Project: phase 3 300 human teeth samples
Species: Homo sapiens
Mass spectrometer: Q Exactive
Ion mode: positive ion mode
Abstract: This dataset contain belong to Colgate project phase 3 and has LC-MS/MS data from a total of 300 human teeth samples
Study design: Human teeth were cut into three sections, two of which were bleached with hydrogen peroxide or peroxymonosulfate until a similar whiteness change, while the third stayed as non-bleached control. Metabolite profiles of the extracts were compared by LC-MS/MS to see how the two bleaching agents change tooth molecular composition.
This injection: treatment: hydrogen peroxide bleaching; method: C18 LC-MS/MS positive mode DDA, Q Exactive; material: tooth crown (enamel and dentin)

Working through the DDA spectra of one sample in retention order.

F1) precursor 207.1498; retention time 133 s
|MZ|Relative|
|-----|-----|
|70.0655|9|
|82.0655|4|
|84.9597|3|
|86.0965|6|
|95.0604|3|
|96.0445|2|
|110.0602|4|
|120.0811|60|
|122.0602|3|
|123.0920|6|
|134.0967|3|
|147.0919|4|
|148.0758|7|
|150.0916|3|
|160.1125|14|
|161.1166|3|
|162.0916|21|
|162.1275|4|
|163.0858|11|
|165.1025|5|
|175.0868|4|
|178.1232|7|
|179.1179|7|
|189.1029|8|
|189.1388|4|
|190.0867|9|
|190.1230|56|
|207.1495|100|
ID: Ion C12H19N2O+, likely [M+H]+ of C12H18N2O; structure open.
Assigned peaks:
  70.0655: C4H8N+
  82.0655: C5H8N+
  86.0965: C5H12N+
  95.0604: C5H7N2+
  110.0602: C6H8NO+
  120.0811: C8H10N+
  122.0602: C7H8NO+
  123.0920: C7H11N2+
  134.0967: C9H12N+
  147.0919: C9H11N2+
  148.0758: C9H10NO+
  150.0916: C9H12NO+
  160.1125: C11H14N+
  162.0916: C10H12NO+
  162.1275: C11H16N+
  165.1025: C9H13N2O+
  178.1232: C11H16NO+
  179.1179: C10H15N2O+
  189.1388: C12H17N2+
  190.1230: C12H16NO+
  207.1495: precursor
Candidates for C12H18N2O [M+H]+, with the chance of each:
  N-[4-(2-aminoethyl)phenyl]butanamide, CCCC(=O)Nc1ccc(CCN)cc1: 26%
  not listed: 74%

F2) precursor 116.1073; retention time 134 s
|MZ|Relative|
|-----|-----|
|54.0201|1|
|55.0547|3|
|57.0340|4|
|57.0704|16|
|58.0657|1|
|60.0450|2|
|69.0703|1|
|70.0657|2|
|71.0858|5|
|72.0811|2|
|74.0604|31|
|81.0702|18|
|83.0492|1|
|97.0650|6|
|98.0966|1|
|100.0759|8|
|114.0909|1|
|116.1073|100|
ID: Ion formula C6H14NO+; adduct and structure open.
Assigned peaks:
  55.0547: C4H7+
  57.0340: C3H5O+
  57.0704: C4H9+
  60.0450: C2H6NO+
  69.0703: C5H9+
  70.0657: C4H8N+
  71.0858: C5H11+
  72.0811: C4H10N+
  74.0604: C3H8NO+
  81.0702: C6H9+
  98.0966: C6H12N+
  100.0759: C5H10NO+
  116.1073: precursor

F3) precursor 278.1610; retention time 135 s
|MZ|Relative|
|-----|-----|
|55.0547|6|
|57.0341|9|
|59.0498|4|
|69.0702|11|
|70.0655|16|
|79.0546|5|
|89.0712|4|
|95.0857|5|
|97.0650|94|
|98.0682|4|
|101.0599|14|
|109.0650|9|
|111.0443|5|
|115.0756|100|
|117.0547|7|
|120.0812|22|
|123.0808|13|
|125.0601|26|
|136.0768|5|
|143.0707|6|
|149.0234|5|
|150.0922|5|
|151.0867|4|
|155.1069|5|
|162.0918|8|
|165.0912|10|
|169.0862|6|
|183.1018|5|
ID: Ion formula C12H24NO6+; adduct and structure open.
Assigned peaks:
  55.0547: C4H7+
  57.0341: C3H5O+
  59.0498: C3H7O+
  69.0702: C5H9+
  79.0546: C6H7+
  95.0857: C7H11+
  97.0650: C6H9O+
  101.0599: C5H9O2+
  109.0650: C7H9O+
  111.0443: C6H7O2+
  115.0756: C6H11O2+
  117.0547: C5H9O3+
  123.0808: C8H11O+
  125.0601: C7H9O2+
  143.0707: C7H11O3+
  149.0234: C8H5O3+
  150.0922: C9H12NO+
  155.1069: C9H15O2+
  162.0918: C10H12NO+
  165.0912: C10H13O2+
  169.0862: C9H13O3+
  183.1018: C10H15O3+

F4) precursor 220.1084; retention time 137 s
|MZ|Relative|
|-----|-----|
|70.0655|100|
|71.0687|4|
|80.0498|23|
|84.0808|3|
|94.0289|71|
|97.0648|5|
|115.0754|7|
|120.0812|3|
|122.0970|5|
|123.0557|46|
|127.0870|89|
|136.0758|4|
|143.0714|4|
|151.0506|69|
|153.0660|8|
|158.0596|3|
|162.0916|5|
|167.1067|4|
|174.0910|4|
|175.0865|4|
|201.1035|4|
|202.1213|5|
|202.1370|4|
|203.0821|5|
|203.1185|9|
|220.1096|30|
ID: Ion C11H14N3O2+, likely [M+H]+ of C11H13N3O2; structure open. Class: Carboxylic acids and derivatives.
Assigned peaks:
  70.0655: C4H8N+
  80.0498: C5H6N+
  94.0289: C5H4NO+
  97.0648: C6H9O+
  115.0754: C6H11O2+
  122.0970: C8H12N+
  123.0557: C6H7N2O+
  127.0870: C6H11N2O+
  136.0758: C8H10NO+
  151.0506: C7H7N2O2+
  153.0660: C7H9N2O2+
  162.0916: C10H12NO+
  203.0821: C11H11N2O2+
  220.1096: precursor
Candidates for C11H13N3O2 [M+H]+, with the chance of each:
  O=C(c1ccc[nH]1)N1CC(=O)N(C2CC2)C1 (in silico): 13%
  not listed: 87%

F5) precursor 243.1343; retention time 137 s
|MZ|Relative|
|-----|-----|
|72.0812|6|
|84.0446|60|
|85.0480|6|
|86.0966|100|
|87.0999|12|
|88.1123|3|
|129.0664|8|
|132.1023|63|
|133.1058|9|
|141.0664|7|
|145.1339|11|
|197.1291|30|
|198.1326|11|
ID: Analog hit: Pyroglutamylvaline | CC(C)C(NC(=O)C1CCC(=O)N1)C(=O)O | [M+H]+ | delta +14.0157 | +CH2. (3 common, 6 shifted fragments) Likely C11H18N2O4, observed as [M+H]+. Probably one more CH2 (methylated form or homolog); the site is not known. Treat the relationship as a lead only.
Assigned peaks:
  72.0812: C4H10N+
  84.0446: C4H6NO+
  86.0966: C5H12N+
  129.0664: C5H9N2O2+
  132.1023: C6H14NO2+
  197.1291: C10H17N2O2+

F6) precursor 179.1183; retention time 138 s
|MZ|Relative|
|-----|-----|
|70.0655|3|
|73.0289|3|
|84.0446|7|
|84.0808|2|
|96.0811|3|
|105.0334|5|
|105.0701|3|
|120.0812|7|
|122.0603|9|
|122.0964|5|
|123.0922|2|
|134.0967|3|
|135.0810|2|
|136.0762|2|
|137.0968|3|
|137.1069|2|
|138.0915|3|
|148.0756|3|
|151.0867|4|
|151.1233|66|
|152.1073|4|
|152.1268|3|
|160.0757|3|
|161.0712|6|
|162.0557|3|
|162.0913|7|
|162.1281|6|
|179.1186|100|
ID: Tentative composition C10H15N2O+.
Assigned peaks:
  70.0655: C4H8N+
  84.0446: C4H6NO+
  96.0811: C6H10N+
  105.0334: C7H5O+
  105.0701: C8H9+
  120.0812: C8H10N+
  122.0603: C7H8NO+
  122.0964: C8H12N+
  134.0967: C9H12N+
  137.0968: C9H13O+
  138.0915: C8H12NO+
  148.0756: C9H10NO+
  151.0867: C8H11N2O+
  151.1233: C9H15N2+
  152.1073: C9H14NO+
  162.0913: C10H12NO+
  179.1186: precursor

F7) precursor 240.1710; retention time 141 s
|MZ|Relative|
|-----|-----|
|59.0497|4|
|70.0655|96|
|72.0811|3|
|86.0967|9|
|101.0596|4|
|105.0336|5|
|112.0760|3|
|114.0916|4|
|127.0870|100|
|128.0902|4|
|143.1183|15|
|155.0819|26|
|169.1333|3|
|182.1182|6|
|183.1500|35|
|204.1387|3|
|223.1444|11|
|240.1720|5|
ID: Ion formula C12H22N3O2+; adduct and structure open. Class: Carboxylic acids and derivatives.
Assigned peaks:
  59.0497: C3H7O+
  70.0655: C4H8N+
  86.0967: C5H12N+
  105.0336: C7H5O+
  127.0870: C6H11N2O+
  143.1183: C7H15N2O+
  155.0819: C7H11N2O2+
  182.1182: C10H16NO2+
  183.1500: C10H19N2O+
  223.1444: C12H19N2O2+
  240.1720: precursor

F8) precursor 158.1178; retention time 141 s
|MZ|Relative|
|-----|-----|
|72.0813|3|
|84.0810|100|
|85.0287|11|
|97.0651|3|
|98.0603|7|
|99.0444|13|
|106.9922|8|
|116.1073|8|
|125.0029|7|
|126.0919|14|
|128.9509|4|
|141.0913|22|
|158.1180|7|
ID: Ion formula C8H16NO2+; adduct and structure open.
Assigned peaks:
  84.0810: C5H10N+
  85.0287: C4H5O2+
  98.0603: C5H8NO+
  99.0444: C5H7O2+
  116.1073: C6H14NO+
  126.0919: C7H12NO+
  141.0913: C8H13O2+
  158.1180: precursor

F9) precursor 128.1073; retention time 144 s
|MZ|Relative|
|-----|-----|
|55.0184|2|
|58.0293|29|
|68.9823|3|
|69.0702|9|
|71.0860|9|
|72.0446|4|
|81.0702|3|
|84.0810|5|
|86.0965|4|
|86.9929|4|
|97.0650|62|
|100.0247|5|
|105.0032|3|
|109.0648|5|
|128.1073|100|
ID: Ion formula C7H14NO+; adduct and structure open.
Assigned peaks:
  58.0293: C2H4NO+
  69.0702: C5H9+
  71.0860: C5H11+
  72.0446: C3H6NO+
  81.0702: C6H9+
  84.0810: C5H10N+
  86.0965: C5H12N+
  97.0650: C6H9O+
  128.1073: precursor

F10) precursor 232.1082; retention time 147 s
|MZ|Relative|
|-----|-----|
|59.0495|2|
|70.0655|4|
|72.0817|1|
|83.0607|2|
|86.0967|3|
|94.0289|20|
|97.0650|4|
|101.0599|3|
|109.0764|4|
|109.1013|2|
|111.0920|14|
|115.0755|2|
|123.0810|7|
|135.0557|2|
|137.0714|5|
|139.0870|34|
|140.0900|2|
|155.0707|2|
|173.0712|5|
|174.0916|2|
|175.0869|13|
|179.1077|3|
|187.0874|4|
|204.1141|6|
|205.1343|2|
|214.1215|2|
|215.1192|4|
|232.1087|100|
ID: Ion C12H14N3O2+, likely [M+H]+ of C12H13N3O2; structure open.
Assigned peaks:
  59.0495: C3H7O+
  70.0655: C4H8N+
  72.0817: C4H10N+
  83.0607: C4H7N2+
  94.0289: C5H4NO+
  97.0650: C6H9O+
  101.0599: C5H9O2+
  109.0764: C6H9N2+
  111.0920: C6H11N2+
  115.0755: C6H11O2+
  123.0810: C8H11O+
  135.0557: C7H7N2O+
  137.0714: C7H9N2O+
  139.0870: C7H11N2O+
  173.0712: C10H9N2O+
  174.0916: C11H12NO+
  175.0869: C10H11N2O+
  187.0874: C11H11N2O+
  204.1141: C11H14N3O+
  232.1087: precursor

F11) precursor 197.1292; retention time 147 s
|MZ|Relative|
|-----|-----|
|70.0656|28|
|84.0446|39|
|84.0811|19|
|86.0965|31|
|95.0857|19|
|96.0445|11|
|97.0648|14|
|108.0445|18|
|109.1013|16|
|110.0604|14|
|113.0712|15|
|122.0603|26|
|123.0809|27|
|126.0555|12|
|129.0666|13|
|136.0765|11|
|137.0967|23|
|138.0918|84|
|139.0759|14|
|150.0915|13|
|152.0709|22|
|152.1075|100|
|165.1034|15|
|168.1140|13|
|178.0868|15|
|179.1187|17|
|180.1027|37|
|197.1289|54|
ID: Ion formula C10H17N2O2+; adduct and structure open.
Assigned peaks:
  70.0656: C4H8N+
  84.0446: C4H6NO+
  84.0811: C5H10N+
  86.0965: C5H12N+
  95.0857: C7H11+
  96.0445: C5H6NO+
  97.0648: C6H9O+
  108.0445: C6H6NO+
  109.1013: C8H13+
  110.0604: C6H8NO+
  113.0712: C5H9N2O+
  122.0603: C7H8NO+
  123.0809: C8H11O+
  126.0555: C6H8NO2+
  129.0666: C5H9N2O2+
  136.0765: C8H10NO+
  137.0967: C9H13O+
  138.0918: C8H12NO+
  139.0759: C8H11O2+
  150.0915: C9H12NO+
  152.0709: C8H10NO2+
  152.1075: C9H14NO+
  165.1034: C9H13N2O+
  179.1187: C10H15N2O+
  180.1027: C10H14NO2+
  197.1289: precursor

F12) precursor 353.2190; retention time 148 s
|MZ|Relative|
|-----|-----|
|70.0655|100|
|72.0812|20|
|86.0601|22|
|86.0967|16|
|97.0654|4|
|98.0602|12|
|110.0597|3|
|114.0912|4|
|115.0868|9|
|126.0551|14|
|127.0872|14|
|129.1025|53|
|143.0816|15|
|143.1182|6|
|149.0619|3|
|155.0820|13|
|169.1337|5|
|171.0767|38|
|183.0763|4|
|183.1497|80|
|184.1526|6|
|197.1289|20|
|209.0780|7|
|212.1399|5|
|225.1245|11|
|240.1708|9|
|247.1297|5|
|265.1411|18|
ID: Ion C17H29N4O4+, likely [M+H]+ of C17H28N4O4; structure open. Class: Carboxylic acids and derivatives.
Assigned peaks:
  70.0655: C4H8N+
  72.0812: C4H10N+
  86.0601: C4H8NO+
  86.0967: C5H12N+
  97.0654: C6H9O+
  98.0602: C5H8NO+
  114.0912: C6H12NO+
  115.0868: C5H11N2O+
  126.0551: C6H8NO2+
  127.0872: C6H11N2O+
  129.1025: C6H13N2O+
  143.0816: C6H11N2O2+
  143.1182: C7H15N2O+
  155.0820: C7H11N2O2+
  169.1337: C9H17N2O+
  171.0767: C7H11N2O3+
  183.1497: C10H19N2O+
  197.1289: C10H17N2O2+
  212.1399: C10H18N3O2+
  225.1245: C11H17N2O3+
  240.1708: C12H22N3O2+

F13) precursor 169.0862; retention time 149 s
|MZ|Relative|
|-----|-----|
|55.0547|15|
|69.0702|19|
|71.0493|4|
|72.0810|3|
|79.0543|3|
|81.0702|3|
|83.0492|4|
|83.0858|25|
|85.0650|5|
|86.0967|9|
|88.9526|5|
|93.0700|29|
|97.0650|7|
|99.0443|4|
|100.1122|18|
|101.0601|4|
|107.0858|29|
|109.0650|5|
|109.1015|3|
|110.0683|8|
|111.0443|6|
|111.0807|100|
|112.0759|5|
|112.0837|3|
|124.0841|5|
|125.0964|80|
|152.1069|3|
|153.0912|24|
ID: Ion formula C9H13O3+; adduct and structure open.
Assigned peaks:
  55.0547: C4H7+
  69.0702: C5H9+
  83.0858: C6H11+
  85.0650: C5H9O+
  93.0700: C7H9+
  97.0650: C6H9O+
  101.0601: C5H9O2+
  107.0858: C8H11+
  109.0650: C7H9O+
  111.0443: C6H7O2+
  111.0807: C7H11O+
  125.0964: C8H13O+

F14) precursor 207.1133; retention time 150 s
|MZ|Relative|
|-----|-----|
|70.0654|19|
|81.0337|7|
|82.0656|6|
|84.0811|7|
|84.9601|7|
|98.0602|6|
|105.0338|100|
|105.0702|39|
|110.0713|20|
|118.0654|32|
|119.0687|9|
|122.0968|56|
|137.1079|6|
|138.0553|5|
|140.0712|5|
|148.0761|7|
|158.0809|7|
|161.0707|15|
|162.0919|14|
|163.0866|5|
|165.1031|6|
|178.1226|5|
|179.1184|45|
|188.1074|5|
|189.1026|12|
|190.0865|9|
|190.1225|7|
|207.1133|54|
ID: Tentative composition C11H15N2O2+.
Assigned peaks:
  70.0654: C4H8N+
  81.0337: C5H5O+
  82.0656: C5H8N+
  84.0811: C5H10N+
  98.0602: C5H8NO+
  105.0338: C7H5O+
  105.0702: C8H9+
  118.0654: C8H8N+
  122.0968: C8H12N+
  137.1079: C8H13N2+
  138.0553: C7H8NO2+
  140.0712: C7H10NO2+
  148.0761: C9H10NO+
  161.0707: C9H9N2O+
  162.0919: C10H12NO+
  163.0866: C9H11N2O+
  165.1031: C9H13N2O+
  179.1184: C10H15N2O+
  189.1026: C11H13N2O+
  190.0865: C11H12NO2+
  207.1133: precursor

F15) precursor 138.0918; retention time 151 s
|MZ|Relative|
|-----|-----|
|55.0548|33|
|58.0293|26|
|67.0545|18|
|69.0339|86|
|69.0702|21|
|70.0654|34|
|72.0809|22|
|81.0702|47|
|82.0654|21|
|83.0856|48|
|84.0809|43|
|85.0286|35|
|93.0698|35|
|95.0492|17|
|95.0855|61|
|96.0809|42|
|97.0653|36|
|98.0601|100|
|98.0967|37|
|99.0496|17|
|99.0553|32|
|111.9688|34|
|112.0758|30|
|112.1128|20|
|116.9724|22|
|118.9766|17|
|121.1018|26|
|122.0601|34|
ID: Ion formula C8H12NO+; adduct and structure open.
Assigned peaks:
  55.0548: C4H7+
  58.0293: C2H4NO+
  67.0545: C5H7+
  69.0339: C4H5O+
  69.0702: C5H9+
  70.0654: C4H8N+
  72.0809: C4H10N+
  81.0702: C6H9+
  82.0654: C5H8N+
  83.0856: C6H11+
  84.0809: C5H10N+
  93.0698: C7H9+
  95.0492: C6H7O+
  95.0855: C7H11+
  96.0809: C6H10N+
  97.0653: C6H9O+
  98.0601: C5H8NO+
  112.0758: C6H10NO+
  122.0601: C7H8NO+

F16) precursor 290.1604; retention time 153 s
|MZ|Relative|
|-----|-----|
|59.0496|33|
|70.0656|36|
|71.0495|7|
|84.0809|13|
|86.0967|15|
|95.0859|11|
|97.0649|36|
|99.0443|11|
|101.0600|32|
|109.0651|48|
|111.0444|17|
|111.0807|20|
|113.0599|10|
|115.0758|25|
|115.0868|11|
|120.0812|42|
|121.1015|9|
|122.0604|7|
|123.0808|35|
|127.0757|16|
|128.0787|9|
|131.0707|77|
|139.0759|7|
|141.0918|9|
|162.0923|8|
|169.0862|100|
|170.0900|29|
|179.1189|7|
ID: Ion formula C13H24NO6+; adduct and structure open.
Assigned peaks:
  59.0496: C3H7O+
  71.0495: C4H7O+
  95.0859: C7H11+
  97.0649: C6H9O+
  99.0443: C5H7O2+
  101.0600: C5H9O2+
  109.0651: C7H9O+
  111.0444: C6H7O2+
  111.0807: C7H11O+
  113.0599: C6H9O2+
  115.0758: C6H11O2+
  121.1015: C9H13+
  123.0808: C8H11O+
  127.0757: C7H11O2+
  131.0707: C6H11O3+
  139.0759: C8H11O2+
  141.0918: C8H13O2+
  162.0923: C10H12NO+
  169.0862: C9H13O3+

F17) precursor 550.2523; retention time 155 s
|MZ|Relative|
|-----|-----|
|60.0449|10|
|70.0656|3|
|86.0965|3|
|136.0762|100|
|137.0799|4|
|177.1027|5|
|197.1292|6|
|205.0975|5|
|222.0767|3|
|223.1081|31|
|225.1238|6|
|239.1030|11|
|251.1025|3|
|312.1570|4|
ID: Ion C25H36N5O9+, likely [M+H]+ of C25H35N5O9; structure open. Class: Polypeptides.
Assigned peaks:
  60.0449: C2H6NO+
  136.0762: C8H10NO+
  177.1027: C10H13N2O+
  197.1292: C10H17N2O2+
  205.0975: C11H13N2O2+
  223.1081: C11H15N2O3+
  225.1238: C11H17N2O3+
  239.1030: C11H15N2O4+
Candidates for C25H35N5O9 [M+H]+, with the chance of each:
  CC(C)CC(NC(=O)C1CCC(=O)N1)C(=O)NC(CO)C(=O)NC(Cc1ccc(O)cc1)C(=O)NCC(=O)O (in silico): 12%
  CCC(C)C(NC(=O)C1CCC(=O)N1)C(=O)NC(CO)C(=O)NC(Cc1ccc(O)cc1)C(=O)NCC(=O)O (in silico): 4%
  not listed: 84%

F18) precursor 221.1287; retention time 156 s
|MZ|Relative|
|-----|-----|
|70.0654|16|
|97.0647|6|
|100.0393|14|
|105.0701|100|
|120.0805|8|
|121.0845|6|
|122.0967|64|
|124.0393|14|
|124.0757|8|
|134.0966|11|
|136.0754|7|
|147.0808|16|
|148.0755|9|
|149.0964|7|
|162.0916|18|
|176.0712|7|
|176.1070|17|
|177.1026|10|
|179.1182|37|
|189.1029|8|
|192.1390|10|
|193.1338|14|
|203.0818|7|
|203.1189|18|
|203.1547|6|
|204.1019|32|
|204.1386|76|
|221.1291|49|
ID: Ion C12H17N2O2+, likely [M+H]+ of C12H16N2O2; structure open.
Assigned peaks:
  70.0654: C4H8N+
  97.0647: C6H9O+
  100.0393: C4H6NO2+
  105.0701: C8H9+
  120.0805: C8H10N+
  122.0967: C8H12N+
  124.0393: C6H6NO2+
  124.0757: C7H10NO+
  134.0966: C9H12N+
  136.0754: C8H10NO+
  147.0808: C10H11O+
  148.0755: C9H10NO+
  149.0964: C10H13O+
  162.0916: C10H12NO+
  176.0712: C10H10NO2+
  176.1070: C11H14NO+
  177.1026: C10H13N2O+
  179.1182: C10H15N2O+
  189.1029: C11H13N2O+
  193.1338: C11H17N2O+
  203.1189: C12H15N2O+
  204.1019: C12H14NO2+
  221.1291: precursor

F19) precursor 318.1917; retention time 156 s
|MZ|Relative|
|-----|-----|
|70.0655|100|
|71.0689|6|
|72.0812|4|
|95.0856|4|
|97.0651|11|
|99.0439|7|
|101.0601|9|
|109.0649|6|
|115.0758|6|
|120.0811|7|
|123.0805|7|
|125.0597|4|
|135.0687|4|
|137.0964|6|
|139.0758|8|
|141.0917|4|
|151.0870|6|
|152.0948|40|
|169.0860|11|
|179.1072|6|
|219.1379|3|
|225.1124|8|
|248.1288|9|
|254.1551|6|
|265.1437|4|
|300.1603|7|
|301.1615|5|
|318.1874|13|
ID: Ion formula C15H28NO6+; adduct and structure open.
Assigned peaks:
  97.0651: C6H9O+
  99.0439: C5H7O2+
  101.0601: C5H9O2+
  109.0649: C7H9O+
  115.0758: C6H11O2+
  123.0805: C8H11O+
  125.0597: C7H9O2+
  137.0964: C9H13O+
  139.0758: C8H11O2+
  141.0917: C8H13O2+
  169.0860: C9H13O3+
  225.1124: C12H17O4+
  248.1288: C14H18NO3+
  265.1437: C15H21O4+

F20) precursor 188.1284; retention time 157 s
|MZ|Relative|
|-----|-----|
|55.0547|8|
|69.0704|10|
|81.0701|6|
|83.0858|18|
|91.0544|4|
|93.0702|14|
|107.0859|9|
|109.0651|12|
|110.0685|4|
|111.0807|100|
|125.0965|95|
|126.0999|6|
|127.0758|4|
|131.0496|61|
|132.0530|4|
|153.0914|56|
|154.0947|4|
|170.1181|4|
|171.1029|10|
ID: Ion C9H18NO3+, likely [M+NH4]+ of C9H14O3; structure open. Class: Lactones.
Assigned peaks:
  55.0547: C4H7+
  69.0704: C5H9+
  81.0701: C6H9+
  83.0858: C6H11+
  91.0544: C7H7+
  93.0702: C7H9+
  107.0859: C8H11+
  109.0651: C7H9O+
  111.0807: C7H11O+
  125.0965: C8H13O+
  153.0914: C9H13O2+
  171.1029: C9H15O3+
Candidates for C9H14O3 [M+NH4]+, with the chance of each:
  5-acetyl-4,4,5-trimethyloxolan-2-one, CC(=O)C1(C)OC(=O)CC1(C)C: 6%
  7-acetyl-7-methyloxepan-2-one, CC(=O)C1(C)CCCCC(=O)O1: 4%
  not listed: 90%

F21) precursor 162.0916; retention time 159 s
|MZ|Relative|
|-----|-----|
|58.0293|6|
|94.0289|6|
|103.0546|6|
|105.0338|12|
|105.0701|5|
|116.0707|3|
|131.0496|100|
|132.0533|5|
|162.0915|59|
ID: Ion formula C10H12NO+; adduct and structure open.
Assigned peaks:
  58.0293: C2H4NO+
  94.0289: C5H4NO+
  103.0546: C8H7+
  105.0338: C7H5O+
  105.0701: C8H9+
  131.0496: C9H7O+
  162.0915: precursor

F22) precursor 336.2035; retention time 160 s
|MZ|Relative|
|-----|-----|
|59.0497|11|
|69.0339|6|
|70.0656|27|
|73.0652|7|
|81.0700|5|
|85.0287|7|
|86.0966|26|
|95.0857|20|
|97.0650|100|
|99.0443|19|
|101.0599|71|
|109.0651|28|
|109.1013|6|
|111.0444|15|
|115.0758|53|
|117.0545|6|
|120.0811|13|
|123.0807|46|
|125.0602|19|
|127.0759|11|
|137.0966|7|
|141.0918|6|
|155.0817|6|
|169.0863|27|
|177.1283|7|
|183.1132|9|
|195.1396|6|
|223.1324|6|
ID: Ion formula C15H30NO7+; adduct and structure open.
Assigned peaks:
  59.0497: C3H7O+
  69.0339: C4H5O+
  73.0652: C4H9O+
  81.0700: C6H9+
  85.0287: C4H5O2+
  95.0857: C7H11+
  97.0650: C6H9O+
  99.0443: C5H7O2+
  101.0599: C5H9O2+
  109.0651: C7H9O+
  109.1013: C8H13+
  111.0444: C6H7O2+
  115.0758: C6H11O2+
  117.0545: C5H9O3+
  123.0807: C8H11O+
  125.0602: C7H9O2+
  127.0759: C7H11O2+
  137.0966: C9H13O+
  141.0918: C8H13O2+
  169.0863: C9H13O3+
  177.1283: C12H17O+
  223.1324: C13H19O3+
